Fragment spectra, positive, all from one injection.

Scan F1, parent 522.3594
95.046; 2
104.108; 37 [C5H14NO+]
105.109; 5
121.108; 3
125.001; 7 [C2H6O4P+]
149.124; 3
177.168; 2
181.028; 3
183.968; 2
184.027; 3
184.075; 100 [C5H15NO4P+]
184.109; 3
185.033; 4
185.075; 11
199.038; 7 [C5H12O6P+]
258.113; 9
339.291; 7 [C21H39O3+]
341.832; 2
358.369; 3
378.820; 2
382.797; 2
383.810; 3
386.126; 2
410.866; 3
416.838; 3
425.693; 3
430.908; 3
432.876; 2
445.048; 2
445.265; 2
451.985; 3
458.806; 3
474.814; 2
504.347; 10 [C26H51NO6P+ (H2O lost)]
505.365; 3
522.358; 13 [C26H53NO7P+ precursor]
Annotation: Level 3: LPC 18:1 | C26H52NO7P | [M+H]+. It comes off at 6.4 min.

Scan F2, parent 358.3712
102.091; 6
106.086; 14 [C4H12NO2+]
108.089; 2
118.091; 1
157.100; 2
180.896; 1
186.922; 2
206.886; 1
213.014; 1
217.074; 2
230.938; 1
244.916; 2
259.908; 1
268.882; 2
278.924; 2
281.950; 1
288.941; 1
288.991; 1
292.902; 1
296.331; 2
296.901; 1
300.889; 2
308.906; 2
311.875; 1
314.344; 7 [C20H44NO+ (C2H4O lost)]
315.379; 2
321.376; 1
322.355; 1
336.960; 2
340.359; 18 [C22H46NO+ (H2O lost)]
341.363; 11
342.366; 1
342.878; 2
345.187; 2
354.405; 1
358.372; 100 [C22H48NO2+ precursor]
Annotation: Composition C22H48NO2+; not identified further. It comes off at 6.7 min.

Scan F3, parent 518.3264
104.108; 49 [C5H14NO+]
105.106; 2
123.118; 2
124.080; 2
135.081; 2
141.174; 2
146.982; 20 [C2H5NaO4P+]
213.081; 2
239.242; 4
311.668; 2
313.277; 20 [C19H37O3+]
314.277; 3
323.149; 2
335.252; 4
377.195; 2
403.293; 2
415.229; 5
416.227; 3
424.790; 2
459.252; 100 [C21H41NaO7P+ (C3H9N lost)]
460.253; 27
461.259; 10
518.330; 10 [C24H50NNaO7P+ precursor]
Annotation: Lipid LPC 16:0 (C24H50NO7P, [M+Na]+); chains and positions are not fixed. It comes off at 6.2 min.

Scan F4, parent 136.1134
106.060; 10
110.978; 25
116.934; 30
120.080; 80 [C8H10N+ (CH4 lost)]
120.937; 30
121.090; 100 [C8H11N+•]
Annotation: Composition C9H14N+; not identified further. It comes off at 6.5 min.

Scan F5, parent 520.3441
104.108; 18 [C5H14NO+]
135.118; 18 [C10H15+]
177.003; 20
184.073; 100 [C9H12O4+•]
185.078; 27
186.077; 21
201.164; 24 [C15H21+]
203.176; 20
267.998; 17
292.909; 26
317.843; 18
320.257; 21
322.837; 26
332.390; 22
335.919; 29
337.267; 16
385.473; 33
391.864; 26
396.099; 15
397.848; 34
401.268; 21 [C18H42O7P+]
401.835; 20
403.841; 25
409.858; 20
424.815; 27
426.823; 18
437.189; 23
439.819; 20
461.192; 18
474.805; 21
475.860; 15
479.195; 17
481.221; 18
481.233; 18
487.852; 15
503.197; 22
Annotation: lysophosphatidylcholine; LPC 18:2; C26H50NO7P; [M+H]+. It comes off at 6.0 min.

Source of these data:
Source: Homo sapiens
Mass spectrometer: maXis
Study design: Mucus samples from cystic fibrosis patients (paired lung and sinus), non-CF sinusitis patients and healthy controls were profiled by LC-MS/MS. The design allows comparing sample site (lung vs sinus) within patients.
Preparation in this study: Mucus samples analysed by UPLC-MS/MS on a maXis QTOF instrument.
Material: sinus mucus
Data set: CF sinusitis samples
